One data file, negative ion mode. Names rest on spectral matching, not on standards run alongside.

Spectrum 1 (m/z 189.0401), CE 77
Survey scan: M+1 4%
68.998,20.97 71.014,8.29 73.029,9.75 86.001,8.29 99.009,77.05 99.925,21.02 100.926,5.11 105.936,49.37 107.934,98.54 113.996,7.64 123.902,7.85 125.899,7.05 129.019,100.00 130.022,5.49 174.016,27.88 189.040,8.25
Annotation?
The ion is C7H9O6-. Confidence 0.92. Retention time: 11.3 min.
Peak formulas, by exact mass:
- 68.998: C3HO2- loss of C4H8O4
- 71.014: C3H3O2- loss of C4H6O4
- 73.029: C3H5O2- loss of C4H4O4
- 99.009: C4H3O3- loss of C3H6O3
- 129.019: C5H5O4- loss of C2H4O2
- 174.016: C6H6O6-•
- 189.040: C7H9O6- precursor

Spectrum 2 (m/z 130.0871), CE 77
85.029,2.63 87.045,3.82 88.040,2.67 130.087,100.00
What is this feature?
Likely formula C6H13NO2 ([M-H]-, ion C6H12NO2-). Confidence 0.92. Retention time: 11.5 min.
Peak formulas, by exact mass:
- 85.029: C4H5O2- loss of C2H7N
- 87.045: C4H7O2- loss of C2H5N
- 88.040: C3H6NO2- loss of C3H6
- 130.087: C6H12NO2- precursor

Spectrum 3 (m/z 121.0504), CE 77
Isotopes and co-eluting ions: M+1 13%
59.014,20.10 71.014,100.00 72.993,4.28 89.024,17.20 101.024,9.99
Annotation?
C4H10O4, seen as [M-H]-. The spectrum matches Erythritol, OCC(O)C(O)CO (MSI level 2). Retention time: 11.6 min.
Peak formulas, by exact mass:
- 59.014: C2H3O2- loss of C2H6O2
- 71.014: C3H3O2- loss of CH6O2
- 89.024: C3H5O3- loss of CH4O

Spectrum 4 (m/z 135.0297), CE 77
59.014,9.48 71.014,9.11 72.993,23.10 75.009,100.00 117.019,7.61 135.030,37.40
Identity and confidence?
Neutral formula C4H8O5 ([M-H]-); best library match Threonic acid, SMILES O=C(O)C(O)C(O)CO. Retention time: 12.7 min.
Peak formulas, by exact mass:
- 59.014: C2H3O2- acetate or sugar cross-ring ion
- 71.014: C3H3O2- loss of CH2O2 + H2O
- 72.993: C2HO3- loss of C2H6O2
- 75.009: C2H3O3- loss of C2H4O2
- 117.019: C4H5O4- loss of H2O
- 135.030: C4H7O5- precursor

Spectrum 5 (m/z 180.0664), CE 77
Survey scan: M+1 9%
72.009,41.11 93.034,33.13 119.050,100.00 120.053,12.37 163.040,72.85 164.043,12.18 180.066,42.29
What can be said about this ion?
Neutral formula C9H11NO3 ([M-H]-); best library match Tyrosine, SMILES NC(Cc1ccc(O)cc1)C(=O)O. Retention time: 12.8 min.
Peak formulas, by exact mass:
- 72.009: C2H2NO2- loss of C7H8O
- 93.034: C6H5O- loss of C3H5NO2
- 119.050: C8H7O- loss of CH3NO2
- 163.040: C9H7O3- loss of NH3
- 180.066: C9H10NO3- precursor

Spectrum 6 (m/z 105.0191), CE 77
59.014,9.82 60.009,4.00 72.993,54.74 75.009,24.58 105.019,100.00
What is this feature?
The ion is C3H5O4-. Confidence 1.00. Retention time: 12.8 min.
Peak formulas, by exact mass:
- 59.014: C2H3O2- loss of CH2O2
- 72.993: C2HO3- loss of CH4O
- 75.009: C2H3O3- loss of CH2O
- 105.019: C3H5O4- precursor

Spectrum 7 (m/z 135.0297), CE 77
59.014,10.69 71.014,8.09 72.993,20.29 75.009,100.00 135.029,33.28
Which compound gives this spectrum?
The ion is C4H7O5-. Likely class: Organooxygen compounds. Confidence 0.99. Retention time: 13.2 min.
Peak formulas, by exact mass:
- 59.014: C2H3O2- loss of C2H4O3
- 71.014: C3H3O2- loss of CH2O2 + H2O
- 72.993: C2HO3- loss of C2H6O2
- 75.009: C2H3O3- loss of C2H4O2
- 135.029: C4H7O5- precursor

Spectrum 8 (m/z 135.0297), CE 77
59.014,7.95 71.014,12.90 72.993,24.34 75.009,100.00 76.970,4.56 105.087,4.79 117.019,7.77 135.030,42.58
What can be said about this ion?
Neutral formula C4H8O5 ([M-H]-); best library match Threonic acid, SMILES OCC(O)C(O)C(=O)O. Retention time: 13.6 min.
Peak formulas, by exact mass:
- 59.014: C2H3O2- acetate or sugar cross-ring ion
- 71.014: C3H3O2- loss of CH2O2 + H2O
- 72.993: C2HO3- loss of C2H6O2
- 75.009: C2H3O3- loss of C2H4O2
- 117.019: C4H5O4- loss of H2O
- 135.030: C4H7O5- precursor

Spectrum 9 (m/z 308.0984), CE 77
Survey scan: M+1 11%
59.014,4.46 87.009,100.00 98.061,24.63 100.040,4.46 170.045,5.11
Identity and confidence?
N-acetylneuraminate, C11H19NO9, [M-H]-, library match (level 2). SMILES CC(=O)NC1C(O)CC(O)(C(=O)O)OC1C(O)C(O)CO The isomer Aceneuramic acid (CC(=O)NC(C(O)CC(=O)C(=O)O)C(O)C(O)C(O)CO) fits about as well. Compound class: Organic oxygen compounds > Organooxygen compounds. Retention time: 13.8 min.
Peak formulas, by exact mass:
- 59.014: C2H3O2-
- 87.009: C3H3O3-
- 98.061: C5H8NO-
- 100.040: C4H6NO2-
- 170.045: C7H8NO4- loss of C4H10O5

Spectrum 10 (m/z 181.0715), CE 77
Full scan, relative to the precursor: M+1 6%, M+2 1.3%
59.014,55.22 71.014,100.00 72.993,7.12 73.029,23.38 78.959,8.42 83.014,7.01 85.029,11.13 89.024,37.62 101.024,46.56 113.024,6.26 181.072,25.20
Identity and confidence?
C6H14O6, [M-H]-: Mannitol or an isomer (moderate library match). OCC(O)C(O)C(O)C(O)CO. (Organic oxygen compounds / Organooxygen compounds). Retention time: 13.8 min.
Peak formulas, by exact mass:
- 59.014: C2H3O2- loss of C4H10O4
- 71.014: C3H3O2- loss of C3H10O4
- 73.029: C3H5O2- loss of C3H8O4
- 83.014: C4H3O2- loss of C2H10O4
- 85.029: C4H5O2- loss of C2H8O4
- 89.024: C3H5O3- loss of C3H8O3
- 101.024: C4H5O3- loss of C2H8O3
- 113.024: C5H5O3- loss of CH8O3
- 181.072: C6H13O6- precursor

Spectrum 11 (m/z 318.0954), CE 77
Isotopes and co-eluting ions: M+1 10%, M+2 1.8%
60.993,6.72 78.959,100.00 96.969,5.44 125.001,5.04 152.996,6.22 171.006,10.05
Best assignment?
Best ion formula, uncertain: C9H21NO9P-. Confidence 0.51. Retention time: 13.8 min.
Peak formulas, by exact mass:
- 60.993: CHO3-
- 78.959: O3P-
- 96.969: H2O4P-
- 125.001: C2H6O4P- loss of C7H15NO5
- 152.996: C3H6O5P- loss of C6H15NO4
- 171.006: C3H8O6P- loss of C6H13NO3

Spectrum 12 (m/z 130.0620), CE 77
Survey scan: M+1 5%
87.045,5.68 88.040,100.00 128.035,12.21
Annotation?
Likely formula C4H9N3O2 ([M-H]-, ion C4H8N3O2-). Confidence 0.98. Retention time: 14.3 min.
Peak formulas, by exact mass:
- 88.040: C3H6NO2- loss of CH2N2
Chance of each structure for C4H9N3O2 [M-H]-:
- 0.10 2-carbamimidamidopropanoic acid, CC(NC(=N)N)C(=O)O
- 0.08 Creatine, CN(CC(=O)O)C(=N)N
- 0.82 other

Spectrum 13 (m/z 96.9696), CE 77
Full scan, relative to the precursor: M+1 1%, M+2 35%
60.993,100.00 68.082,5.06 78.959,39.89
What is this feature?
The ion is CH2ClO3-. Confidence 0.94. Retention time: 14.7 min.
Peak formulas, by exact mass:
- 60.993: CHO3- loss of HCl
- 78.959: CClO2- loss of H2O
Chance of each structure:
- 0.37 chloromethanetriol, OC(O)(O)Cl as [M-H]-
- 0.09 Carbonic acid, O=C(O)O as [M+Cl]-
- 0.54 other

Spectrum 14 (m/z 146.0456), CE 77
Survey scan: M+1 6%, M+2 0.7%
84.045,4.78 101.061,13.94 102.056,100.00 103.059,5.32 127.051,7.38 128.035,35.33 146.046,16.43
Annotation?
The ion is C5H8NO4-. Likely class: Carboxylic acids and derivatives. Confidence 1.00. Retention time: 15.0 min.
Peak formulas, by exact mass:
- 84.045: C4H6NO- loss of CH2O3
- 102.056: C4H8NO2- loss of CO2
- 128.035: C5H6NO3- loss of H2O
- 146.046: C5H8NO4- precursor

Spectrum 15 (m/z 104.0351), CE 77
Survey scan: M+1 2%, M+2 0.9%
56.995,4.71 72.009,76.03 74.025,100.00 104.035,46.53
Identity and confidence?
Level 4: C3H7NO3 | [M-H]-. Retention time: 15.8 min.
Peak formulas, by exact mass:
- 72.009: C2H2NO2- loss of CH4O
- 74.025: C2H4NO2- loss of CH2O
- 104.035: C3H6NO3- precursor

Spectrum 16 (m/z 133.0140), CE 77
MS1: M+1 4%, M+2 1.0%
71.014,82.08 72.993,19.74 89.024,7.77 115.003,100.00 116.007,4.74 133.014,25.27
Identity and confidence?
The ion is C4H5O5-. Confidence 1.00. Retention time: 16.5 min.
Peak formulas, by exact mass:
- 71.014: C3H3O2- loss of CH2O3
- 72.993: C2HO3- loss of C2H4O2
- 89.024: C3H5O3- loss of CO2
- 115.003: C4H3O4- loss of H2O
- 133.014: C4H5O5- precursor

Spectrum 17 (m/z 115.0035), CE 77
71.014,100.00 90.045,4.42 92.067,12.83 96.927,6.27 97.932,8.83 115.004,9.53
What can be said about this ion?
Likely formula C4H4O4 ([M-H]-, ion C4H3O4-). Confidence 0.94. Retention time: 16.6 min.
Peak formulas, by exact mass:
- 71.014: C3H3O2- loss of CO2
- 115.004: C4H3O4- precursor
Chance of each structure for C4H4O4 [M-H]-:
- 0.41 Fumaric acid, O=C(O)C=CC(=O)O
- 0.05 2-methyl-3-oxooxirane-2-carboxylic acid, CC1(C(=O)O)OC1=O
- 0.05 3-hydroxy-4-oxobut-2-enoic acid, O=CC(O)=CC(=O)O
- 0.49 other

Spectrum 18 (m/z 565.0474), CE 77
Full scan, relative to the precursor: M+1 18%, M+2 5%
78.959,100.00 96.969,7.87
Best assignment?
Putatively Uridine diphosphate glucose (C15H24N2O17P2, [M-H]-): O=c1ccn(C2OC(COP(=O)(O)OP(=O)(O)OC3OC(CO)C(O)C(O)C3O)C(O)C2O)c(=O)[nH]1 No standard was run, so an isomer is possible. Belongs to Nucleosides, nucleotides, and analogues > Pyrimidine nucleotides. Retention time: 16.8 min.
Peak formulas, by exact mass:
- 78.959: O3P-
- 96.969: H2O4P-

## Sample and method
Instrument: Thermo Q Exactive Orbitrap
Preparation in this study: Cells quenched with liquid nitrogen, extracted with ice-cold methanol by freeze/thaw cycles, dried and resuspended. ZIC-pHILIC HILIC on Dionex 3000 with Q Exactive Orbitrap, positive/negative polarity switching, full scan.
Run type: pooled QC
Method: MS/MS negative mode
Sample metadata: material: Cultured cells; chromatography: HILIC; SeQuant ZIC-pHILIC (150 x 4.2 mm, 5 um)
Study: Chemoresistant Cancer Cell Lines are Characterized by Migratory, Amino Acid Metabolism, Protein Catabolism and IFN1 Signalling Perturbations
